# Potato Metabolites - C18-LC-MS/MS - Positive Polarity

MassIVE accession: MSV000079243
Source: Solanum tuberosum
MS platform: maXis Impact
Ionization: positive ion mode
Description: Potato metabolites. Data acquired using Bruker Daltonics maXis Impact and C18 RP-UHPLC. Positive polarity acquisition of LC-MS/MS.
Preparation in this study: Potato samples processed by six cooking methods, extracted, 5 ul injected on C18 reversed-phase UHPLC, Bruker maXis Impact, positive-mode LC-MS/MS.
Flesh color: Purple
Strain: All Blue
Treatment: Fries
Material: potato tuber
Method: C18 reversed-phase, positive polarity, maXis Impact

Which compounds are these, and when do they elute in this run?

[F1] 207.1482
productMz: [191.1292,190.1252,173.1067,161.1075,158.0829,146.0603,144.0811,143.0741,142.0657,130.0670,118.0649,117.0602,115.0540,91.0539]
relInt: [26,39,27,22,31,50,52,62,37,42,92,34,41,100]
annotation: ["C12H17NO+•",null,"C11H13N2+","C10H13N2+",null,null,"C10H10N+",null,null,null,"C8H8N+",null,"C9H7+","C7H7+"]
Annotation: Likely formula C12H18N2O ([M+H]+, ion C12H19N2O+). RT = 238 s

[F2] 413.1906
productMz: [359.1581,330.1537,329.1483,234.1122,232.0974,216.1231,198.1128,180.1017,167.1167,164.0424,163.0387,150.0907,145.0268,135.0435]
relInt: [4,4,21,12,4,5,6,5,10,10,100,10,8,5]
annotation: ["C19H23N2O5+",null,"C18H21N2O4+","C13H16NO3+",null,"C10H18NO4+","C10H16NO3+","C10H14NO2+","C9H15N2O+",null,"C9H7O3+","C9H12NO+",null,"C8H7O2+"]
Annotation: Likely formula C19H28N2O8 ([M+H]+, ion C19H29N2O8+). Likely class: Cinnamic acids and derivatives. RT = 244 s.
Structure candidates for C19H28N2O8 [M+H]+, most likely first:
O=C(C=Cc1ccc(O)c(O)c1)NCCCCNCC(=O)C(O)C(O)C(O)CO (in silico): 0.18
none of these: 0.82

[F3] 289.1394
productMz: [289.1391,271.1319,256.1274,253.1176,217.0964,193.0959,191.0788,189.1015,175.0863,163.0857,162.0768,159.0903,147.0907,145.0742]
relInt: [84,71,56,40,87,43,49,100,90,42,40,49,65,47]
annotation: ["C12H21N2O6+ (precursor)",null,null,"C12H17N2O4+","C12H13N2O2+","C10H13N2O2+",null,"C11H13N2O+","C10H11N2O+","C9H11N2O+","C6H12NO4+","C10H11N2+","C9H11N2+",null]
Annotation: Likely formula C12H20N2O6 ([M+H]+, ion C12H21N2O6+). Likely class: Diazines. RT = 47 s.
Structure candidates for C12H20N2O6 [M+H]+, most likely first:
4-[6-(2,3,4-trihydroxybutyl)pyrazin-2-yl]butane-1,2,3-triol, OCC(O)C(O)Cc1cncc(CC(O)C(O)CO)n1: 0.09
4-[5-(2,3,4-trihydroxybutyl)pyrazin-2-yl]butane-1,2,3-triol, OCC(O)C(O)Cc1cnc(CC(O)C(O)CO)cn1 (in silico): 0.06
none of these: 0.85

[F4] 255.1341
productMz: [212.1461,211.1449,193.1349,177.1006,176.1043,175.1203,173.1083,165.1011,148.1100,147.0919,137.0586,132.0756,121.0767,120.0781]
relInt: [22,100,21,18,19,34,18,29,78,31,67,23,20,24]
annotation: [null,"C11H19N2O2+",null,null,null,null,"C11H13N2+","C9H13N2O+",null,"C9H11N2+","C8H9O2+",null,"C7H9N2+",null]
Annotation: Composition C12H19N2O4+; not identified further. This ion alone may not settle the call. RT = 240 s

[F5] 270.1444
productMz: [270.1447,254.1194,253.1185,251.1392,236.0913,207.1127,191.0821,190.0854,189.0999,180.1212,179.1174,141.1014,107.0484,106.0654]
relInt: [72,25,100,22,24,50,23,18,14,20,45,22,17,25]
annotation: ["C12H20N3O4+ (precursor)",null,"C12H17N2O4+",null,null,"C11H15N2O2+","C10H11N2O2+","C11H12NO2+",null,null,"C10H15N2O+","C7H13N2O+","C7H7O+","C7H8N+"]
Annotation: Best ion formula, uncertain: C12H20N3O4+. This ion alone may not settle the call. RT = 50 s

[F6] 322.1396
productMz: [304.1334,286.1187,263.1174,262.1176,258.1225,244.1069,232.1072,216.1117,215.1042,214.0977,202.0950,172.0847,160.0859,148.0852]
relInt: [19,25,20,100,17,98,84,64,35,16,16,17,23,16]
annotation: [null,"C15H16N3O3+",null,"C13H16N3O3+","C14H16N3O2+","C13H14N3O2+","C12H14N3O2+","C12H14N3O+","C12H13N3O+•","C12H12N3O+",null,null,"C9H10N3+",null]
Annotation: Likely formula C15H19N3O5 ([M+H]+, ion C15H20N3O5+). RT = 242 s

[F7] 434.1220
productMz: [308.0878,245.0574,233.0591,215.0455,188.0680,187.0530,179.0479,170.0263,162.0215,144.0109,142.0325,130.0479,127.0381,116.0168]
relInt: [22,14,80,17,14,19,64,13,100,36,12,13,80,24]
annotation: ["C13H14N3O6+","C9H13N2O4S+",null,"C11H7N2O3+",null,null,null,"C7H8NO2S+","C5H8NO3S+","C5H6NO2S+","C6H8NOS+",null,"C6H7O3+","C4H6NOS+"]
Annotation: Likely formula C16H23N3O9S ([M+H]+, ion C16H24N3O9S+). Likely class: Carboxylic acids and derivatives. RT = 226 s

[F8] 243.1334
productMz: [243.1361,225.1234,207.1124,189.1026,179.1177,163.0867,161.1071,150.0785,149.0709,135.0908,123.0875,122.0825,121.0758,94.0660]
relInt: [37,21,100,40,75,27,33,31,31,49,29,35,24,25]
annotation: ["C11H19N2O4+ (precursor)","C11H17N2O3+","C11H15N2O2+","C11H13N2O+","C10H15N2O+","C9H11N2O+","C10H13N2+","C8H10N2O+•","C8H9N2O+","C8H11N2+",null,"C7H10N2+•","C7H9N2+","C6H8N+"]
Annotation: Likely formula C11H18N2O4 ([M+H]+, ion C11H19N2O4+). Likely class: Diazines. RT = 63 s

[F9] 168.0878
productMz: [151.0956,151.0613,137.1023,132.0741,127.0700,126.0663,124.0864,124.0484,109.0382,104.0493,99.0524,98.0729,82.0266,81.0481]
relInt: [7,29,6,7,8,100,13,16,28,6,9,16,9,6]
annotation: [null,"C6H7N4O+",null,null,null,"C5H8N3O+",null,null,null,null,null,null,null,null]
Annotation: Likely formula C6H9N5O ([M+H]+, ion C6H10N5O+). Likely class: Diazines. RT = 69 s

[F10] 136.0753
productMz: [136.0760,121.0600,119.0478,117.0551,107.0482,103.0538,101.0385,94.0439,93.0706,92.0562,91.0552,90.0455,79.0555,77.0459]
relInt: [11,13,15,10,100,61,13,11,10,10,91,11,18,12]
annotation: [null,null,"C8H7O+",null,"C7H7O+",null,"C8H5+",null,"C7H9+",null,"C7H7+","C7H6+•",null,null]
Annotation: Composition C8H10NO+; not identified further. Possibly formed in the source. RT = 37 s

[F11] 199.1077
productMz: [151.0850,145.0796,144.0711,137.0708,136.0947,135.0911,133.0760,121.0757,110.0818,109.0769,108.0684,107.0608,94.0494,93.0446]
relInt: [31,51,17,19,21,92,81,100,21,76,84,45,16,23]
annotation: [null,null,null,"C7H9N2O+",null,"C8H11N2+","C8H9N2+","C7H9N2+",null,"C6H9N2+","C6H8N2+•","C6H7N2+","C2H8NO3+","C5H5N2+"]
Annotation: Likely formula C9H14N2O3 ([M+H]+, ion C9H15N2O3+). Likely class: Diazines. RT = 133 s.
Structure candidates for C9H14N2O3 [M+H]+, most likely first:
2-Methyl-3-(2',3',4'-trihydroxybutyl)pyrazine, Cc1nccnc1CC(O)C(O)CO: 0.36
4-(6-methylpyrazin-2-yl)butane-1,2,3-triol, Cc1cncc(CC(O)C(O)CO)n1: 0.17
none of these: 0.47

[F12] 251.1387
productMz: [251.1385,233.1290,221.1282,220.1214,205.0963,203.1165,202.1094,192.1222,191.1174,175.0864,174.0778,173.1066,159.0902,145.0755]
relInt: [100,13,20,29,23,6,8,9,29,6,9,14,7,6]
annotation: ["C13H19N2O3+ (precursor)","C13H17N2O2+","C12H17N2O2+","C12H16N2O2+•","C11H13N2O2+","C12H15N2O+","C12H14N2O+•",null,"C11H15N2O+","C10H11N2O+","C10H10N2O+•","C11H13N2+",null,"C9H9N2+"]
Annotation: Likely formula C13H18N2O3 ([M+H]+, ion C13H19N2O3+). RT = 71 s

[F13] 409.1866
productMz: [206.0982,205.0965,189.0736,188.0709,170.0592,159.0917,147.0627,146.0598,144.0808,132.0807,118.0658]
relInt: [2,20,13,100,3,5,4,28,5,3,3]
annotation: [null,"C11H13N2O2+",null,"C11H10NO2+",null,"C10H11N2+",null,"C9H8NO+","C10H10N+",null,null]
Annotation: Composition C22H25N4O4+; not identified further. Likely class: Indoles and derivatives. RT = 225 s.
Structure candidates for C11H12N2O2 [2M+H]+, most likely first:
Tryptophan, NC(Cc1c[nH]c2ccccc12)C(=O)O: 0.30
none of these: 0.70

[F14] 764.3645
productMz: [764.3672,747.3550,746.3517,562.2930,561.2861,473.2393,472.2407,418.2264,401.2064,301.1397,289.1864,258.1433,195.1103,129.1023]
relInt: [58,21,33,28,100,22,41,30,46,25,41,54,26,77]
annotation: ["C31H54N7O15+ (precursor)",null,"C31H52N7O14+",null,null,"C23H37O10+",null,null,null,null,"C12H25N4O4+",null,null,"C6H13N2O+"]
Annotation: Likely formula C31H53N7O15 ([M+H]+, ion C31H54N7O15+). Likely class: Polypeptides. RT = 238 s.
Structure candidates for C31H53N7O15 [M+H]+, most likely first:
CC(=O)NC1C(O)OC(CO)C(O)C1OC(C)C(=O)NC(C)C(=O)NC(CCC(=O)NC(CCCCN)C(=O)NC(C)C(=O)NC(C)C(=O)O)C(=O)O: 0.51
none of these: 0.49

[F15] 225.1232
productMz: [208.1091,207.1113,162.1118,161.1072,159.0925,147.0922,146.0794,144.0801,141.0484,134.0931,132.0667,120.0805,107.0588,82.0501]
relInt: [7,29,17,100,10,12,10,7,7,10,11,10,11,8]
annotation: [null,"C11H15N2O2+",null,"C10H13N2+","C10H11N2+","C9H11N2+",null,"C10H10N+",null,null,null,"C8H10N+",null,null]
Annotation: Composition C11H17N2O3+; not identified further. RT = 247 s

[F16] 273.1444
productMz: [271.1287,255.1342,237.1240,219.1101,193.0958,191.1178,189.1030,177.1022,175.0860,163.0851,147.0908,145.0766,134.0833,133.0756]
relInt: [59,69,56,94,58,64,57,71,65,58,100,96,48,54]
annotation: [null,"C12H19N2O4+","C12H17N2O3+",null,"C10H13N2O2+","C11H15N2O+","C11H13N2O+","C10H13N2O+","C10H11N2O+",null,"C9H11N2+","C9H9N2+","C8H10N2+•","C8H9N2+"]
Annotation: Likely formula C12H20N2O5 ([M+H]+, ion C12H21N2O5+). Likely class: Diazines. RT = 164 s.
Structure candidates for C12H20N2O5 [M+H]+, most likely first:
4-[5-(3,4-dihydroxybutyl)pyrazin-2-yl]butane-1,2,3-triol, OCC(O)CCc1cnc(CC(O)C(O)CO)cn1: 0.18
none of these: 0.82

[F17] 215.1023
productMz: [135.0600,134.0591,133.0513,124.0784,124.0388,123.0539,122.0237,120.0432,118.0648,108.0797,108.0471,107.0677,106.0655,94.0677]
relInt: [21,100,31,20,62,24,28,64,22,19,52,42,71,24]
annotation: [null,"C8H8NO+","C8H7NO+•",null,"C6H6NO2+","C6H7N2O+","C6H4NO2+","C7H6NO+","C8H8N+","C7H10N+",null,null,"C7H8N+",null]
Annotation: Likely formula C9H14N2O4 ([M+H]+, ion C9H15N2O4+). RT = 35 s

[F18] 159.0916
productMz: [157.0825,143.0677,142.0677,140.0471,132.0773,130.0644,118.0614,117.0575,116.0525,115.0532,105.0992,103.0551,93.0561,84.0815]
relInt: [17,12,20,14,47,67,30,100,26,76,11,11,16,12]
annotation: [null,null,null,null,null,"C9H8N+",null,"C8H7N+•",null,"C9H7+",null,"C8H7+","C6H7N+•",null]
Annotation: Composition C10H11N2+; not identified further. Likely class: Indoles and derivatives. RT = 228 s
